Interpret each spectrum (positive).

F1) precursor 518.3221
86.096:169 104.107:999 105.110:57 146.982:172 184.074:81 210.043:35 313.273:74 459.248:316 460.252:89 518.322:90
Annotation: The precursor loses C3H9N (trimethylamine) to 459.248. Marker ions: 104.107 choline. C24H50NO7P, seen as [M+Na]+: LPC 16:0. (lysophosphatidylcholine). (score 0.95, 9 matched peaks). It comes off at 311 s.

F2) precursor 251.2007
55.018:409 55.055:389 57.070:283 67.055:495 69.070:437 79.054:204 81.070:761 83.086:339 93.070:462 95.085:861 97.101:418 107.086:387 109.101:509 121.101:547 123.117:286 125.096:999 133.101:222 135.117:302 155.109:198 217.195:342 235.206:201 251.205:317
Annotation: Fragments: 125.096 C8H13O+, 121.101 C9H13+, 95.085 C7H11+, 81.070 C6H9+. Composition C16H27O2+; not identified further. Estimated probability 1.00. It comes off at 312 s.

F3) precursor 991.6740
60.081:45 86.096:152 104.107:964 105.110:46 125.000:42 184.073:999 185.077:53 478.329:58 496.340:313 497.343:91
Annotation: Main product ions: 184.073 C5H15NO4P+, 125.000 C2H6O4P+, 104.107 C5H14NO+, 86.096 C5H12N+, 60.081 C3H10N+. Composition C48H101N2O14P2+; not identified further. Likely class: Glycerophospholipids. Estimated probability 0.98. It comes off at 312 s.

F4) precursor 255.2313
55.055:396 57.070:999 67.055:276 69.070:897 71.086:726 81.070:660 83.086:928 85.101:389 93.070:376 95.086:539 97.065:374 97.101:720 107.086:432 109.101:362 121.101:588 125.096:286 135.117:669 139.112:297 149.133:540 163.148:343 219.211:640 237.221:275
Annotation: Fragment formulas: 83.086 C6H11+, 71.086 C5H11+, 69.070 C5H9+, 57.070 C4H9+. Composition C16H31O2+; not identified further. Likely class: Fatty Acyls. Estimated probability 1.00. It comes off at 312 s.

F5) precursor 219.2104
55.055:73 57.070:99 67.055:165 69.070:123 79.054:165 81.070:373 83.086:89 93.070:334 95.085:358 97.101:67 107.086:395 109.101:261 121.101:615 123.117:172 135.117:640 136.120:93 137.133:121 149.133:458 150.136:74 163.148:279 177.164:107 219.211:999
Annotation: Fragments: 149.133 C11H17+, 135.117 C10H15+, 121.101 C9H13+. Composition C16H27+; not identified further. Estimated probability 1.00. It comes off at 313 s.

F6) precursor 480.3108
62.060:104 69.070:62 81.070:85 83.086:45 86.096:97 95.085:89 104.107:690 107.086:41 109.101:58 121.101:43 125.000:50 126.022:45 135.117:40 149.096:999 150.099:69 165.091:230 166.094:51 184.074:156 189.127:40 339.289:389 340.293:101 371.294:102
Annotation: Peaks explained: 149.096 C10H13O+, 104.107 C5H14NO+. Composition C23H47NO7P+; not identified further. Likely class: Glycerophospholipids. Estimated probability 1.00. It comes off at 314 s.

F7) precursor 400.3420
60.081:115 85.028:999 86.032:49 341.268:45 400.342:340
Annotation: Fragment formulas: 85.028 C4H5O2+, 60.081 C3H10N+. Composition C23H46NO4+; not identified further. Likely class: Fatty Acyls. Estimated probability 1.00. It comes off at 315 s.

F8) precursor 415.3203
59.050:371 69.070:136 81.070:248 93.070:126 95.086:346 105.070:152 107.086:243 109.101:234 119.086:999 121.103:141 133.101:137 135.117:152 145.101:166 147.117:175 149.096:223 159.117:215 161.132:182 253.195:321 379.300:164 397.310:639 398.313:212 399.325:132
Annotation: Fragment formulas: 397.310 C27H41O2+, 119.086 C9H11+, 59.050 C3H7O+. Composition C27H43O3+; not identified further. Likely class: Steroids and steroid derivatives. Estimated probability 1.00. It comes off at 316 s.

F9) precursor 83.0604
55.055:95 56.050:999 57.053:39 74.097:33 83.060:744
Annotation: Composition C4H7N2+; not identified further. May be an in-source fragment. Estimated probability 1.00. It comes off at 316 s.

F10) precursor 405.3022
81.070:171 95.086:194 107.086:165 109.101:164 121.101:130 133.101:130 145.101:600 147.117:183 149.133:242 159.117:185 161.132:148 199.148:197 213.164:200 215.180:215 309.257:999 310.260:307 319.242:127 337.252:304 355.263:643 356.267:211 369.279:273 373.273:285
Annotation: Fragment formulas: 355.263 C24H35O2+, 337.252 C24H33O+, 309.257 C23H33+, 145.101 C11H13+. methyl (3alpha)-3-hydroxy-12-oxocholan-24-oate, C25H40O4, [M+H]+, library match (level 2). SMILES COC(=O)CCC(C)C1CCC2C3CCC4CC(O)CCC4(C)C3CC(=O)C12C. Belongs to Lipids and lipid-like molecules / Steroids and steroid derivatives. It comes off at 316 s.

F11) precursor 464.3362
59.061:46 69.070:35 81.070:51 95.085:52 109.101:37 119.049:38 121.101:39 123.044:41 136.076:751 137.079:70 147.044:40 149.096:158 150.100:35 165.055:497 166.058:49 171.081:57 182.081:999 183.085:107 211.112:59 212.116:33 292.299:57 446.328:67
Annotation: Fragments: 446.328 C27H44NO4+, 211.112 C15H15O+, 182.081 C9H12NO3+, 165.055 C9H9O3+, 149.096 C10H13O+, 136.076 C8H10NO+. Likely formula C27H45NO5 ([M+H]+, ion C27H46NO5+). Likely class: Carboxylic acids and derivatives. Estimated probability 0.98. It comes off at 316 s.

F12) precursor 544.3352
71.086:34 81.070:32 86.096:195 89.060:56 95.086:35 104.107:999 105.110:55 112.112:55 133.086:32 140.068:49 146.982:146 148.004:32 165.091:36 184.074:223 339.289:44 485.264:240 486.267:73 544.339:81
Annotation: Neutral losses: C3H9N (trimethylamine) to 485.264. Diagnostic: 104.107 choline. [M+Na]+ of C26H52NO7P. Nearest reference: LPC 18:1; the fit is partial. Compound class: lysophosphatidylcholine. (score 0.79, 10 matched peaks). It comes off at 317 s.

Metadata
Organism: Mus musculus
Instrument: Q-Exactive
Preparation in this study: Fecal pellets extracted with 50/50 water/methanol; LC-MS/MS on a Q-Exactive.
Medium: high-fat diet
Treatment: room air control
Extract: 50/50 water/methanol
Material: feces
Genotype: LDLR knockout
Cage: 4
Time: collection 13
Latitude and longitude as deposited: 32.84 N, 117.26 W
Setting: On counter
Dose: 8 weeks
Project: Mouse Fecal Metabolites
Repository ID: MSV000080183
